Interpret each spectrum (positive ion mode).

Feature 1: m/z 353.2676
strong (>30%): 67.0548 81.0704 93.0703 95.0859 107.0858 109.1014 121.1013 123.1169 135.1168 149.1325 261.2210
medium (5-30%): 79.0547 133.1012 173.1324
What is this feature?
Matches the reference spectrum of MG 18:3: C21H36O4, ion [M+H]+. Belongs to monoacylglycerol. Retention time: 6.4 min.
Annotated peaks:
- 261.2210 = C18H29O+ (loss of C3H8O3)
- 173.1324 = C13H17+ (loss of C8H20O4)
- 149.1325 = C11H17+
- 109.1014 = C8H13+
- 107.0858 = C8H11+
- 95.0859 = C7H11+
- 93.0703 = C7H9+
- 81.0704 = C6H9+
- 79.0547 = C6H7+
- 67.0548 = C5H7+

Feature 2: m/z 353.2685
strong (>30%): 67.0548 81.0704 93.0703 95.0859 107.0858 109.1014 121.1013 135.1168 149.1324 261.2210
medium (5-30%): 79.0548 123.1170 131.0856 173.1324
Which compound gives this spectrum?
[M+H]+ of MG 18:3, C21H36O4; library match, given at the level the spectrum supports. Double-bond position and branching are not determined. Compound class: monoacylglycerol. Retention time: 6.5 min.
Annotated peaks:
- 261.2210 = C18H29O+ (loss of C3H8O3)
- 173.1324 = C13H17+ (loss of C8H20O4)
- 149.1324 = C11H17+
- 131.0856 = C10H11+
- 109.1014 = C8H13+
- 107.0858 = C8H11+
- 95.0859 = C7H11+
- 93.0703 = C7H9+
- 81.0704 = C6H9+
- 79.0548 = C6H7+
- 67.0548 = C5H7+

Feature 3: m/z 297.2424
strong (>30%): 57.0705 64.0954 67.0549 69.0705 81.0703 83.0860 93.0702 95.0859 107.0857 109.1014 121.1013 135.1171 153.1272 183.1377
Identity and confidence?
Level 3: C18H32O3 | [M+H]+ | FA 18:2;O or isomer. Only the carbons, unsaturation and extra oxygens of the chain are known. Belongs to fatty acid. Retention time: 6.3 min.
Annotated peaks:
- 153.1272 = C10H17O+ (loss of C8H16O2)
- 109.1014 = C8H13+ (loss of C10H20O3)
- 107.0857 = C8H11+ (loss of C10H22O3)
- 95.0859 = C7H11+
- 93.0702 = C7H9+
- 83.0860 = C6H11+
- 81.0703 = C6H9+
- 69.0705 = C5H9+
- 67.0549 = C5H7+
- 57.0705 = C4H9+

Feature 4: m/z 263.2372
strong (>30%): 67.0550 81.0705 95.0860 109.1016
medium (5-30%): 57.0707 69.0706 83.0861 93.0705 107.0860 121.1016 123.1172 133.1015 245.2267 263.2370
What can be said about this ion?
[M+H-H2O]+ of FA 18:2, C18H32O2; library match, given at the level the spectrum supports. (fatty acid). Retention time: 6.9 min.
Annotated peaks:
- 263.2370 = C18H31O+ precursor
- 109.1016 = C8H13+ (loss of C10H18O)
- 107.0860 = C8H11+ (loss of C10H20O)
- 95.0860 = C7H11+ (loss of C11H20O)
- 93.0705 = C7H9+ (loss of C11H22O)
- 83.0861 = C6H11+ (loss of C12H20O)
- 81.0705 = C6H9+ (loss of C12H22O)
- 69.0706 = C5H9+ (loss of C13H22O)
- 67.0550 = C5H7+ (loss of C13H24O)
- 57.0707 = C4H9+

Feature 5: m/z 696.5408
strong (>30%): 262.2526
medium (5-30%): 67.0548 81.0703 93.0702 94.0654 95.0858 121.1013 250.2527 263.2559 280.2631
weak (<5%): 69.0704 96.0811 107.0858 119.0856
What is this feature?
Level 3: C40H73NO8 | [M+H]+ | HexCer 18:2;O2/16:1 or isomer. (hexosylceramide). Retention time: 8.9 min.
Annotated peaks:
- 280.2631 = C18H34NO+
- 262.2526 = C18H32N+
- 250.2527 = C17H32N+
- 119.0856 = C9H11+
- 107.0858 = C8H11+
- 96.0811 = C6H10N+
- 95.0858 = C7H11+
- 94.0654 = C6H8N+
- 93.0702 = C7H9+

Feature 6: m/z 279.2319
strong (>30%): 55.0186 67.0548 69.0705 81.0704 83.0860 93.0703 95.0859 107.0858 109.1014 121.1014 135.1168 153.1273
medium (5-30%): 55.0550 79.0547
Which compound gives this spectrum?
Lipid FA 18:2;O (C18H32O3, [M+H-H2O]+), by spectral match. The places of the oxygens and of any double bond are not determined. Belongs to fatty acid. Retention time: 6.3 min.
Annotated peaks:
- 109.1014 = C8H13+ (loss of C10H18O2)
- 107.0858 = C8H11+ (loss of C10H20O2)
- 95.0859 = C7H11+ (loss of C11H20O2)
- 93.0703 = C7H9+ (loss of C11H22O2)
- 83.0860 = C6H11+ (loss of C12H20O2)
- 81.0704 = C6H9+ (loss of C12H22O2)
- 79.0547 = C6H7+
- 69.0705 = C5H9+
- 67.0548 = C5H7+
- 55.0550 = C4H7+

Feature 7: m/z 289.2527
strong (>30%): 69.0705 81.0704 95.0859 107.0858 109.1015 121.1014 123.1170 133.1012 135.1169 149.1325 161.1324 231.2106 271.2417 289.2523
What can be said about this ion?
Lipid FA 20:3 (C20H34O2, [M+H-H2O]+), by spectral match. The chain is known only by its carbons and double bonds. Class: fatty acid. Retention time: 6.7 min.
Annotated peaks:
- 289.2523 = C20H33O+ precursor
- 271.2417 = C20H31+ (loss of H2O)
- 161.1324 = C12H17+ (loss of C8H16O)
- 149.1325 = C11H17+ (loss of C9H16O)
- 109.1015 = C8H13+ (loss of C12H20O)
- 107.0858 = C8H11+ (loss of C12H22O)
- 95.0859 = C7H11+ (loss of C13H22O)
- 81.0704 = C6H9+
- 69.0705 = C5H9+

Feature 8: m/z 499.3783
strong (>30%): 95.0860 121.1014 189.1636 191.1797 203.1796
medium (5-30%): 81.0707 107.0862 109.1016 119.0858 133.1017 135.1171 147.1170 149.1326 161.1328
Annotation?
C32H50O4, [M+H]+: Ursolic acid 3-acetate or an isomer (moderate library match). CC(=O)OC1CCC2(C)C(CCC3(C)C2CC=C2C4C(C)C(C)CCC4(C(=O)O)CCC23C)C1(C)C Ambiguous: Oleanolic acid 3-acetate (CC(=O)OC1CCC2(C)C(CCC3(C)C2CC=C2C4CC(C)(C)CCC4(C(=O)O)CCC23C)C1(C)C) fits too. Class: Lipids and lipid-like molecules / Prenol lipids. Retention time: 7.7 min.
Annotated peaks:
- 203.1796 = C15H23+
- 191.1797 = C14H23+
- 189.1636 = C14H21+
- 161.1328 = C12H17+
- 149.1326 = C11H17+
- 147.1170 = C11H15+
- 119.0858 = C9H11+
- 109.1016 = C8H13+
- 107.0862 = C8H11+
- 95.0860 = C7H11+
- 81.0707 = C6H9+

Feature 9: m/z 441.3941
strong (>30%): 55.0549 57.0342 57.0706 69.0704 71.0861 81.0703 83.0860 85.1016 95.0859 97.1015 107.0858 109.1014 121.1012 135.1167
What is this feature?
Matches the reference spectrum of MG 24:1: C27H52O4, ion [M+H]+. (monoacylglycerol). Retention time: 7.8 min.
Annotated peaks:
- 109.1014 = C8H13+
- 107.0858 = C8H11+
- 97.1015 = C7H13+
- 95.0859 = C7H11+
- 85.1016 = C6H13+
- 83.0860 = C6H11+
- 81.0703 = C6H9+
- 71.0861 = C5H11+
- 69.0704 = C5H9+
- 57.0706 = C4H9+
- 57.0342 = C3H5O+
- 55.0549 = C4H7+

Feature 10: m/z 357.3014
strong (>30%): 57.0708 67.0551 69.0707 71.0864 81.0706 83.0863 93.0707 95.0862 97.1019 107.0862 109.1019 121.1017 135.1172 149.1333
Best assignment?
Lipid MG 18:1 (C21H40O4, [M+H]+), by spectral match. Double-bond position and branching are not determined. (monoacylglycerol). Retention time: 7.5 min.
Annotated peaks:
- 149.1333 = C11H17+
- 109.1019 = C8H13+
- 107.0862 = C8H11+
- 97.1019 = C7H13+
- 95.0862 = C7H11+
- 93.0707 = C7H9+
- 83.0863 = C6H11+
- 81.0706 = C6H9+
- 71.0864 = C5H11+
- 69.0707 = C5H9+
- 67.0551 = C5H7+
- 57.0708 = C4H9+

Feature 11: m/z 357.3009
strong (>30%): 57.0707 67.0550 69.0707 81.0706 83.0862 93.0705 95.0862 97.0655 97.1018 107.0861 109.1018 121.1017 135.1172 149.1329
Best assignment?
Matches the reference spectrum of MG 18:1: C21H40O4, ion [M+H]+. Belongs to monoacylglycerol. Retention time: 7.5 min.
Annotated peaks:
- 149.1329 = C11H17+
- 109.1018 = C8H13+
- 107.0861 = C8H11+
- 97.1018 = C7H13+
- 97.0655 = C6H9O+
- 95.0862 = C7H11+
- 93.0705 = C7H9+
- 83.0862 = C6H11+
- 81.0706 = C6H9+
- 69.0707 = C5H9+
- 67.0550 = C5H7+
- 57.0707 = C4H9+

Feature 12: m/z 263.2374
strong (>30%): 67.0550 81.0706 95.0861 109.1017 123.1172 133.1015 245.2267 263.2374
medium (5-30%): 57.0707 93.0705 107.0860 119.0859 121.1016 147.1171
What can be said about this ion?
C18H30O, seen as [M+H]+. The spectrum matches 2,4,6-Tri-tert-butylphenol, CC(C)(C)c1cc(C(C)(C)C)c(O)c(C(C)(C)C)c1 (MSI level 2). Belongs to Benzenoids > Benzene and substituted derivatives. Retention time: 7.3 min.
Annotated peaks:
- 263.2374 = C18H31O+ precursor
- 245.2267 = C18H29+ (loss of H2O)
- 147.1171 = C11H15+ (loss of C7H16O)
- 119.0859 = C9H11+ (loss of C9H20O)
- 109.1017 = C8H13+ (loss of C10H18O)
- 107.0860 = C8H11+ (loss of C10H20O)
- 95.0861 = C7H11+ (loss of C11H20O)
- 93.0705 = C7H9+ (loss of C11H22O)
- 81.0706 = C6H9+ (loss of C12H22O)
- 67.0550 = C5H7+ (loss of C13H24O)
- 57.0707 = C4H9+

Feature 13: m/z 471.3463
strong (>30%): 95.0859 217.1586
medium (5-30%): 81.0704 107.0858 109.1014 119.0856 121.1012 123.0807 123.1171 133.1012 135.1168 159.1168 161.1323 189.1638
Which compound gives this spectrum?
[M+H]+ of C30H46O4; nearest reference CC(=CCCC(CO)C1CCC2(C)C3=C(CCC12C)C1(C)CCC(=O)C(C)(C)C1CC3)C(=O)O, or a close isomer. Belongs to Lipids and lipid-like molecules / Prenol lipids. Retention time: 6.2 min.
Annotated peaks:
- 217.1586 = C15H21O+
- 189.1638 = C14H21+
- 161.1323 = C12H17+
- 159.1168 = C12H15+
- 123.0807 = C8H11O+
- 119.0856 = C9H11+
- 109.1014 = C8H13+
- 107.0858 = C8H11+
- 95.0859 = C7H11+
- 81.0704 = C6H9+

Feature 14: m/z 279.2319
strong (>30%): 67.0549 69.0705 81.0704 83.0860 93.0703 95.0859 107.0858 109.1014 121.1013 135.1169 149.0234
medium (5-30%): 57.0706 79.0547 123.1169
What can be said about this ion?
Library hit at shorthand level: FA 18:2;O | C18H32O3 | [M+H-H2O]+. Belongs to fatty acid. Retention time: 6.4 min.
Annotated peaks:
- 109.1014 = C8H13+ (loss of C10H18O2)
- 107.0858 = C8H11+ (loss of C10H20O2)
- 95.0859 = C7H11+ (loss of C11H20O2)
- 93.0703 = C7H9+ (loss of C11H22O2)
- 83.0860 = C6H11+ (loss of C12H20O2)
- 81.0704 = C6H9+ (loss of C12H22O2)
- 79.0547 = C6H7+
- 69.0705 = C5H9+
- 67.0549 = C5H7+
- 57.0706 = C4H9+

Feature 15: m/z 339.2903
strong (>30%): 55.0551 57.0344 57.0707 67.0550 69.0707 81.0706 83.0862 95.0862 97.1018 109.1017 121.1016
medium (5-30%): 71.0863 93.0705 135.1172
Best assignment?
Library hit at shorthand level: MG 18:1 | C21H40O4 | [M+H-H2O]+. Compound class: monoacylglycerol. Retention time: 7.5 min.
Annotated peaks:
- 109.1017 = C8H13+
- 97.1018 = C7H13+
- 95.0862 = C7H11+
- 93.0705 = C7H9+
- 83.0862 = C6H11+
- 81.0706 = C6H9+
- 71.0863 = C5H11+
- 69.0707 = C5H9+
- 67.0550 = C5H7+
- 57.0707 = C4H9+
- 57.0344 = C3H5O+
- 55.0551 = C4H7+

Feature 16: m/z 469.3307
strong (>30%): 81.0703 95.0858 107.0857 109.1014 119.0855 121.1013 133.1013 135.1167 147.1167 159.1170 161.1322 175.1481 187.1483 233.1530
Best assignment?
C30H44O4, [M+H]+: CC1(C(=O)O)CCC2(C)CCC3(C)C(=C2C1)CC(=O)C1C2(C)CCC(=O)C(C)(C)C2CCC13C or an isomer (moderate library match). Retention time: 6.4 min.
Annotated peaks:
- 187.1483 = C14H19+
- 175.1481 = C13H19+
- 161.1322 = C12H17+
- 159.1170 = C12H15+
- 147.1167 = C11H15+
- 119.0855 = C9H11+
- 109.1014 = C8H13+
- 107.0857 = C8H11+
- 95.0858 = C7H11+
- 81.0703 = C6H9+

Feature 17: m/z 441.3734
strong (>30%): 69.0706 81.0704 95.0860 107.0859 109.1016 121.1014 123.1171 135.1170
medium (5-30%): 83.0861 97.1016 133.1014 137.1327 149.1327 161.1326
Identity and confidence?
Tentative: Protopanaxatriol (C30H52O4, [M+H-2H2O]+), CC(C)=CCCC(C)(O)C1CCC2(C)C1C(O)CC1C3(C)CCC(O)C(C)(C)C3C(O)CC12C, or a close isomer. (Lipids and lipid-like molecules / Prenol lipids). Retention time: 7.4 min.
Annotated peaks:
- 161.1326 = C12H17+
- 149.1327 = C11H17+
- 109.1016 = C8H13+
- 107.0859 = C8H11+
- 95.0860 = C7H11+
- 83.0861 = C6H11+
- 81.0704 = C6H9+
- 69.0706 = C5H9+

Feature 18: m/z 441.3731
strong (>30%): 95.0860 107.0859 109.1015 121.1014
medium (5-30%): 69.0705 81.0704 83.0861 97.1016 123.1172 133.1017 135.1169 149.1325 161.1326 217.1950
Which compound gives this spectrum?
C30H52O4, [M+H-2H2O]+: Protopanaxatriol or an isomer (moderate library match). CC(C)=CCCC(C)(O)C1CCC2(C)C1C(O)CC1C3(C)CCC(O)C(C)(C)C3C(O)CC12C. (Lipids and lipid-like molecules / Prenol lipids). Retention time: 9.0 min.
Annotated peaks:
- 161.1326 = C12H17+
- 149.1325 = C11H17+
- 109.1015 = C8H13+
- 107.0859 = C8H11+
- 95.0860 = C7H11+
- 83.0861 = C6H11+
- 81.0704 = C6H9+
- 69.0705 = C5H9+

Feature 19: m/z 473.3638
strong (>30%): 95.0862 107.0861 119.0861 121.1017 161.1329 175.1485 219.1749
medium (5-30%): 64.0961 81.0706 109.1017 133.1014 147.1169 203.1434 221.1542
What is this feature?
Level 3: C30H48O4 | [M+H]+ | CC(C(O)C=CC(C)(C)O)C1CCC2(C)C3C(=O)C=C4C(CCC(O)C4(C)C)C3(C)CCC12C or isomer. Class: Steroids and steroid derivatives. Retention time: 7.5 min.
Annotated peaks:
- 203.1434 = C14H19O+
- 175.1485 = C13H19+
- 161.1329 = C12H17+
- 147.1169 = C11H15+
- 119.0861 = C9H11+
- 109.1017 = C8H13+
- 107.0861 = C8H11+
- 95.0862 = C7H11+
- 81.0706 = C6H9+

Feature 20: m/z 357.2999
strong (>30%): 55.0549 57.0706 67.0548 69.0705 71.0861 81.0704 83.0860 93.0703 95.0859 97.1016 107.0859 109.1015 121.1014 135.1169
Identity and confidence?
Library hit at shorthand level: MG 18:1 | C21H40O4 | [M+H]+. The chain is known only by its carbons and double bonds. Class: monoacylglycerol. Retention time: 7.4 min.
Annotated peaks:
- 109.1015 = C8H13+
- 107.0859 = C8H11+
- 97.1016 = C7H13+
- 95.0859 = C7H11+
- 93.0703 = C7H9+
- 83.0860 = C6H11+
- 81.0704 = C6H9+
- 71.0861 = C5H11+
- 69.0705 = C5H9+
- 67.0548 = C5H7+
- 57.0706 = C4H9+
- 55.0549 = C4H7+

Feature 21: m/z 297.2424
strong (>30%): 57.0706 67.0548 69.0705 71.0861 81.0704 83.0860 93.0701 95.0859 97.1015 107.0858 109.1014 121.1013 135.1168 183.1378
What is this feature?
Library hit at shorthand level: FA 18:2;O | C18H32O3 | [M+H]+. The places of the oxygens and of any double bond are not determined. Compound class: fatty acid. Retention time: 6.3 min.
Annotated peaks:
- 109.1014 = C8H13+ (loss of C10H20O3)
- 107.0858 = C8H11+ (loss of C10H22O3)
- 97.1015 = C7H13+
- 95.0859 = C7H11+
- 93.0701 = C7H9+
- 83.0860 = C6H11+
- 81.0704 = C6H9+
- 71.0861 = C5H11+
- 69.0705 = C5H9+
- 67.0548 = C5H7+
- 57.0706 = C4H9+

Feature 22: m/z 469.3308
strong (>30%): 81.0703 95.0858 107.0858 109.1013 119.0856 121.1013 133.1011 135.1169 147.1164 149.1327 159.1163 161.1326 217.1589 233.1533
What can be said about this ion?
Level 3: C30H44O4 | [M+H]+ | CC1(C(=O)O)CCC2(C)CCC3(C)C(=C2C1)CC(=O)C1C2(C)CCC(=O)C(C)(C)C2CCC13C or isomer. Retention time: 6.5 min.
Annotated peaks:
- 217.1589 = C15H21O+
- 161.1326 = C12H17+
- 159.1163 = C12H15+
- 149.1327 = C11H17+
- 147.1164 = C11H15+
- 119.0856 = C9H11+
- 109.1013 = C8H13+
- 107.0858 = C8H11+
- 95.0858 = C7H11+
- 81.0703 = C6H9+

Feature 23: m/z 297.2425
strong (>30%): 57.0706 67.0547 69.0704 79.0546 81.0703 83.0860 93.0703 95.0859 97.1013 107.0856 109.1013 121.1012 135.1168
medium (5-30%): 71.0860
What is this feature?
FA 18:2;O, C18H32O3, [M+H]+ (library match). The places of the oxygens and of any double bond are not determined. (fatty acid). Retention time: 6.4 min.
Annotated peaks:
- 109.1013 = C8H13+ (loss of C10H20O3)
- 107.0856 = C8H11+ (loss of C10H22O3)
- 97.1013 = C7H13+
- 95.0859 = C7H11+
- 93.0703 = C7H9+
- 83.0860 = C6H11+
- 81.0703 = C6H9+
- 79.0546 = C6H7+
- 71.0860 = C5H11+
- 69.0704 = C5H9+
- 67.0547 = C5H7+
- 57.0706 = C4H9+

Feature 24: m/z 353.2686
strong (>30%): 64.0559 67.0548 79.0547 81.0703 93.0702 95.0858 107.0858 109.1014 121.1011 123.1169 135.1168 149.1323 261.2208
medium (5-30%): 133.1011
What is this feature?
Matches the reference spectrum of MG 18:3: C21H36O4, ion [M+H]+. Class: monoacylglycerol. Retention time: 6.6 min.
Annotated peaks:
- 261.2208 = C18H29O+ (loss of C3H8O3)
- 149.1323 = C11H17+
- 109.1014 = C8H13+
- 107.0858 = C8H11+
- 95.0858 = C7H11+
- 93.0702 = C7H9+
- 81.0703 = C6H9+
- 79.0547 = C6H7+
- 67.0548 = C5H7+

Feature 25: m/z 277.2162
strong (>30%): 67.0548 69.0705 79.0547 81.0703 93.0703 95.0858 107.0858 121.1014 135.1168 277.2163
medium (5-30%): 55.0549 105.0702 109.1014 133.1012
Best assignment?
Lipid FA 18:4 (C18H28O2, [M+H]+), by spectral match. (fatty acid). Retention time: 6.2 min.
Annotated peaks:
- 277.2163 = C18H29O2+ precursor
- 109.1014 = C8H13+ (loss of C10H16O2)
- 107.0858 = C8H11+ (loss of C10H18O2)
- 105.0702 = C8H9+ (loss of C10H20O2)
- 95.0858 = C7H11+ (loss of C11H18O2)
- 93.0703 = C7H9+ (loss of C11H20O2)
- 81.0703 = C6H9+ (loss of C12H20O2)
- 79.0547 = C6H7+ (loss of C12H22O2)
- 69.0705 = C5H9+
- 67.0548 = C5H7+
- 55.0549 = C4H7+

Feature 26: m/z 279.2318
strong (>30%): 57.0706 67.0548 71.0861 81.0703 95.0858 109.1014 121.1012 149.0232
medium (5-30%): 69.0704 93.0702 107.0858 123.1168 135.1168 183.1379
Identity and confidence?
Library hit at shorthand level: FA 18:2;O | C18H32O3 | [M+H-H2O]+. Belongs to fatty acid. Retention time: 6.3 min.
Annotated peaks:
- 109.1014 = C8H13+ (loss of C10H18O2)
- 107.0858 = C8H11+ (loss of C10H20O2)
- 95.0858 = C7H11+ (loss of C11H20O2)
- 93.0702 = C7H9+ (loss of C11H22O2)
- 81.0703 = C6H9+ (loss of C12H22O2)
- 71.0861 = C5H11+
- 69.0704 = C5H9+
- 67.0548 = C5H7+
- 57.0706 = C4H9+

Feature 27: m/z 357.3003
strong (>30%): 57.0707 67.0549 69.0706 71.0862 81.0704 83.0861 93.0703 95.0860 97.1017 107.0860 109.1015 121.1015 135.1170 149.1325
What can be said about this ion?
[M+H]+ of MG 18:1, C21H40O4; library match, given at the level the spectrum supports. (monoacylglycerol). Retention time: 7.5 min.
Annotated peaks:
- 149.1325 = C11H17+
- 109.1015 = C8H13+
- 107.0860 = C8H11+
- 97.1017 = C7H13+
- 95.0860 = C7H11+
- 93.0703 = C7H9+
- 83.0861 = C6H11+
- 81.0704 = C6H9+
- 71.0862 = C5H11+
- 69.0706 = C5H9+
- 67.0549 = C5H7+
- 57.0707 = C4H9+

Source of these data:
Source: Euphorbiaceae
Instrument: Q-Exactive Plus
Study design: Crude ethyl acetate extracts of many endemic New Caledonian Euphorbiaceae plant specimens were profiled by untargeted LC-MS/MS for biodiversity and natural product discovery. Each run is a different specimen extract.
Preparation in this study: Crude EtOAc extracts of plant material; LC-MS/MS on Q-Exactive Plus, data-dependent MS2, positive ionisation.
Extract: ethyl acetate
Material: plant crude extract
Method: Q-Exactive Plus, ddMS2, positive mode
Setting: New Caledonia
Study: New Caledonian Euphorbiaceae part2
